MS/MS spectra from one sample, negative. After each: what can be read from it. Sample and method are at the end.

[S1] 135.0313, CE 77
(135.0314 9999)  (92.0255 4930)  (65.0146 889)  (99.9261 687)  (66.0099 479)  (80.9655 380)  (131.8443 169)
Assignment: Ion formula C5H3N4O-; adduct and structure open. Likely class: Imidazopyrimidines. Observed at 2.5 min.
Peak formulas, by exact mass: 65.0146 C3HN2-; 92.0255 C4H2N3-; 135.0314 C5H3N4O- (precursor)

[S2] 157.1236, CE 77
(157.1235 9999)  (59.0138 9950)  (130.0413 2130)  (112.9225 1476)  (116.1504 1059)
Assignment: Ion C9H17O2-, likely [M-H]- of C9H18O2; structure open. Observed at 2.5 min.
Candidates for C9H18O2 [M-H]-, with the chance of each: 3,5,5-trimethyl-hexanoic acid, CC(CC(=O)O)CC(C)(C)C (0.33); Heptyl acetate, CCCCCCCOC(C)=O (0.03); none of these (0.64)
Peak formulas, by exact mass: 59.0138 C2H3O2-; 157.1235 C9H17O2- (precursor)

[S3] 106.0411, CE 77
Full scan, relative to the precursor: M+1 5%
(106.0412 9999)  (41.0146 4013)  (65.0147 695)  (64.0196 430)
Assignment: Ion C5H4N3-, likely [M-H]- of C5H5N3; structure open. Observed at 2.5 min.
Candidates for C5H5N3 [M-H]-, with the chance of each: 5-ethynyl-1H-imidazol-2-amine, C#Cc1cnc(N)[nH]1 (0.11); CC(CC#N)=NC#N (in silico) (0.04); none of these (0.85)
Peak formulas, by exact mass: 64.0196 C4H2N-; 65.0147 C3HN2-; 106.0412 C5H4N3- (precursor)

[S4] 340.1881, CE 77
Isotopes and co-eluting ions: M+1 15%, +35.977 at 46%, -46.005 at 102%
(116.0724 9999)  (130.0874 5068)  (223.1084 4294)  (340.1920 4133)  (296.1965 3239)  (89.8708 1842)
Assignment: Ion formula C16H26N3O5-; adduct and structure open. Observed at 2.5 min.
Peak formulas, by exact mass: 116.0724 C5H10NO2-; 130.0874 C6H12NO2-; 223.1084 C11H15N2O3-; 340.1920 C16H26N3O5- (precursor)

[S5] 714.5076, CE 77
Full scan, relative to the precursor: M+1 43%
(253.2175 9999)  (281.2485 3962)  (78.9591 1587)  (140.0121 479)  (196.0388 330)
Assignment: Head-group and chain ions give phosphatidylethanolamine: PE 16:1_18:1, C39H74NO8P, [M-H]-. Chain lengths come from the fragments; sn-positions and double-bond positions are open. Observed at 2.5 min.
Peak formulas, by exact mass: 78.9591 O3P-; 140.0121 C2H7NO4P-; 253.2175 C16H29O2-; 281.2485 C18H33O2-

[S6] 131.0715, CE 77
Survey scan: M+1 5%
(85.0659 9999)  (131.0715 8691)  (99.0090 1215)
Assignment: Ion formula C6H11O3-; adduct and structure open. Observed at 2.5 min.
Peak formulas, by exact mass: 85.0659 C5H9O-; 131.0715 C6H11O3- (precursor)

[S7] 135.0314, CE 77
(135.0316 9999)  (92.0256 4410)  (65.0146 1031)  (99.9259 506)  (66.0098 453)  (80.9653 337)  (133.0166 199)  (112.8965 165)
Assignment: Ion formula C5H3N4O-; adduct and structure open. Likely class: Imidazopyrimidines. Observed at 2.6 min.
Peak formulas, by exact mass: 65.0146 C3HN2-; 92.0256 C4H2N3-; 135.0316 C5H3N4O- (precursor)

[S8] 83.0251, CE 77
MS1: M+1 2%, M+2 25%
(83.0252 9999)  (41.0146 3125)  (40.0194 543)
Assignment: Ion C3H3N2O-, likely [M-H]- of C3H4N2O; structure open. Observed at 2.6 min.
Candidates for C3H4N2O [M-H]-, with the chance of each: N-cyanoacetamide, CC(=O)NC#N (0.10); Cyanoacetamide, N#CCC(N)=O (0.03); none of these (0.87)
Peak formulas, by exact mass: 40.0194 C2H2N-; 83.0252 C3H3N2O- (precursor)

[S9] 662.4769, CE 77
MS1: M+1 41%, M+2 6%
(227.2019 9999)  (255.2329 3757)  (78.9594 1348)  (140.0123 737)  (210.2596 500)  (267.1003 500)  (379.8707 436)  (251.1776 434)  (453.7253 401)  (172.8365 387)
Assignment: PE 14:0_16:0, C35H70NO8P, [M-H]-; phosphatidylethanolamine by its class-specific fragments. Observed at 2.6 min.
Peak formulas, by exact mass: 78.9594 O3P-; 140.0123 C2H7NO4P-; 227.2019 C14H27O2-; 251.1776 C12H28O3P-; 255.2329 C16H31O2-; 267.1003 C10H20O6P-

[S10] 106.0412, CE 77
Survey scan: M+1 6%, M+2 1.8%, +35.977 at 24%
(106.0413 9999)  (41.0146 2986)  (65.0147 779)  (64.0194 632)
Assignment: Ion formula C5H4N3-; adduct and structure open. Observed at 2.6 min.
Peak formulas, by exact mass: 64.0194 C4H2N-; 65.0147 C3HN2-; 106.0413 C5H4N3- (precursor)

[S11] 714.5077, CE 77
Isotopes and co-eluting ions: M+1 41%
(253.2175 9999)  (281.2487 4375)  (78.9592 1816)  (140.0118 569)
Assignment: PE 16:1_18:1, C39H74NO8P, [M-H]-; phosphatidylethanolamine by its class-specific fragments. Double-bond positions are not determined. Observed at 2.6 min.
Peak formulas, by exact mass: 78.9592 O3P-; 140.0118 C2H7NO4P-; 253.2175 C16H29O2-; 281.2487 C18H33O2-

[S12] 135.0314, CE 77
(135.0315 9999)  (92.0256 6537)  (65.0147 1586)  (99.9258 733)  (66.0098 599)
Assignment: Ion formula C5H3N4O-; adduct and structure open. Likely class: Imidazopyrimidines. Observed at 2.6 min.
Peak formulas, by exact mass: 65.0147 C3HN2-; 92.0256 C4H2N3-; 135.0315 C5H3N4O- (precursor)

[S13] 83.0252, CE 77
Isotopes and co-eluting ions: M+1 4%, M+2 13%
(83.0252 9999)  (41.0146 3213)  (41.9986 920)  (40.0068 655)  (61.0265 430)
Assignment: Ion C3H3N2O-, likely [M-H]- of C3H4N2O; structure open. Observed at 2.6 min.
Candidates for C3H4N2O [M-H]-, with the chance of each: N-cyanoacetamide, CC(=O)NC#N (0.24); none of these (0.76)
Peak formulas, by exact mass: 41.9986 CNO-; 83.0252 C3H3N2O- (precursor)

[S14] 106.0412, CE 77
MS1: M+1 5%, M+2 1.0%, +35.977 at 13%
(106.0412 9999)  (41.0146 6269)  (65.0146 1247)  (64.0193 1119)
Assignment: Ion C5H4N3-, likely [M-H]- of C5H5N3; structure open. Observed at 2.6 min.
Candidates for C5H5N3 [M-H]-, with the chance of each: 5-ethynyl-1H-imidazol-2-amine, C#Cc1cnc(N)[nH]1 (0.11); CC(CC#N)=NC#N (in silico) (0.04); none of these (0.85)
Peak formulas, by exact mass: 64.0193 C4H2N-; 65.0146 C3HN2-; 106.0412 C5H4N3- (precursor)

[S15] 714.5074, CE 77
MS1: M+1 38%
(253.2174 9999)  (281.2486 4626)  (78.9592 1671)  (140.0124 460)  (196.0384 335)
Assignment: Level 3: PE 16:1_18:1 | C39H74NO8P | [M-H]-. Observed at 2.7 min.
Peak formulas, by exact mass: 78.9592 O3P-; 140.0124 C2H7NO4P-; 253.2174 C16H29O2-; 281.2486 C18H33O2-

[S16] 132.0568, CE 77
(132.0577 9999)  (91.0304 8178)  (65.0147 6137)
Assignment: Ion C7H6N3-, likely [M-H]- of C7H7N3; structure open. Observed at 2.7 min.
Peak formulas, by exact mass: 65.0147 C3HN2-; 91.0304 C5H3N2-; 132.0577 C7H6N3- (precursor)

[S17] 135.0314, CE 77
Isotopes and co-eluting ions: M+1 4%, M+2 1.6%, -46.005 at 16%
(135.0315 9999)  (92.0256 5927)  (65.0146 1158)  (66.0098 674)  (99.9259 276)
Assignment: Ion formula C5H3N4O-; adduct and structure open. Likely class: Imidazopyrimidines. Observed at 2.7 min.
Peak formulas, by exact mass: 65.0146 C3HN2-; 92.0256 C4H2N3-; 135.0315 C5H3N4O- (precursor)

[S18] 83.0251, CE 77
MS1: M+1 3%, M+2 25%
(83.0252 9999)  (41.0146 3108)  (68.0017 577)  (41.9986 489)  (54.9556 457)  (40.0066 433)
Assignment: Ion C3H3N2O-, likely [M-H]- of C3H4N2O; structure open. Observed at 2.7 min.
Candidates for C3H4N2O [M-H]-, with the chance of each: N-cyanoacetamide, CC(=O)NC#N (0.43); none of these (0.57)
Peak formulas, by exact mass: 41.9986 CNO-; 68.0017 C2N2O-•; 83.0252 C3H3N2O- (precursor)

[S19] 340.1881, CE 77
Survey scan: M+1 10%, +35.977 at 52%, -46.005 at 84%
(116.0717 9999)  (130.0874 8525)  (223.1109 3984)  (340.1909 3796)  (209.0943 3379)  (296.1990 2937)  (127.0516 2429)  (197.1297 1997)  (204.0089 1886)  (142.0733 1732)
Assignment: Ion formula C16H26N3O5-; adduct and structure open. Observed at 2.7 min.
Peak formulas, by exact mass: 116.0717 C5H10NO2-; 127.0516 C5H7N2O2-; 130.0874 C6H12NO2-; 197.1297 C10H17N2O2-; 209.0943 C10H13N2O3-; 223.1109 C14H13N3-•; 296.1990 C15H26N3O3-; 340.1909 C16H26N3O5- (precursor)

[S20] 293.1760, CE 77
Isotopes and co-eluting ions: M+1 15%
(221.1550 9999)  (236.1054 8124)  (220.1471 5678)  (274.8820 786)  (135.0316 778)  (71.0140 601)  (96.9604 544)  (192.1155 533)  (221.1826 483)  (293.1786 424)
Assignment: Unassigned. Observed at 2.7 min.

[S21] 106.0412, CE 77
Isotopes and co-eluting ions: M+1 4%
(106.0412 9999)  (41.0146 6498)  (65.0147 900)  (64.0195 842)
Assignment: Ion C5H4N3-, likely [M-H]- of C5H5N3; structure open. Observed at 2.7 min.
Candidates for C5H5N3 [M-H]-, with the chance of each: 5-ethynyl-1H-imidazol-2-amine, C#Cc1cnc(N)[nH]1 (0.11); CC(CC#N)=NC#N (in silico) (0.04); none of these (0.85)
Peak formulas, by exact mass: 64.0195 C4H2N-; 65.0147 C3HN2-; 106.0412 C5H4N3- (precursor)

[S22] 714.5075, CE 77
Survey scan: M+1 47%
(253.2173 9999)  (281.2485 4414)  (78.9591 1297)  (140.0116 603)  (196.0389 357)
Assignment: PE 16:1_18:1, C39H74NO8P, [M-H]-; phosphatidylethanolamine by its class-specific fragments. Observed at 2.7 min.
Peak formulas, by exact mass: 78.9591 O3P-; 140.0116 C2H7NO4P-; 253.2173 C16H29O2-; 281.2485 C18H33O2-

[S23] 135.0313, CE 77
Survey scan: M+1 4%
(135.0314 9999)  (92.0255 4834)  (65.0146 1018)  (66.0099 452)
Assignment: Ion formula C5H3N4O-; adduct and structure open. Likely class: Imidazopyrimidines. Observed at 2.7 min.
Peak formulas, by exact mass: 65.0146 C3HN2-; 92.0255 C4H2N3-; 135.0314 C5H3N4O- (precursor)

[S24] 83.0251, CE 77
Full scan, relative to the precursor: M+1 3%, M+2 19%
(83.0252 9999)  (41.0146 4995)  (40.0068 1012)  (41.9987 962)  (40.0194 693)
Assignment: Ion C3H3N2O-, likely [M-H]- of C3H4N2O; structure open. Observed at 2.7 min.
Candidates for C3H4N2O [M-H]-, with the chance of each: N-cyanoacetamide, CC(=O)NC#N (0.25); none of these (0.75)
Peak formulas, by exact mass: 40.0194 C2H2N-; 41.9987 CNO-; 83.0252 C3H3N2O- (precursor)

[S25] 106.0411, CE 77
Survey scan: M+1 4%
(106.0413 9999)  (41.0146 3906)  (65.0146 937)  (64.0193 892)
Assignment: Ion formula C5H4N3-; adduct and structure open. Observed at 2.7 min.
Peak formulas, by exact mass: 64.0193 C4H2N-; 65.0146 C3HN2-; 106.0413 C5H4N3- (precursor)

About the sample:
Species: Escherichia coli
Acquired on: Thermo Orbitrap Exploris 240
Run details: time: 4 h; strain: clinical isolate; material: bacterial cell pellet; dose: 4x MIC
Dataset: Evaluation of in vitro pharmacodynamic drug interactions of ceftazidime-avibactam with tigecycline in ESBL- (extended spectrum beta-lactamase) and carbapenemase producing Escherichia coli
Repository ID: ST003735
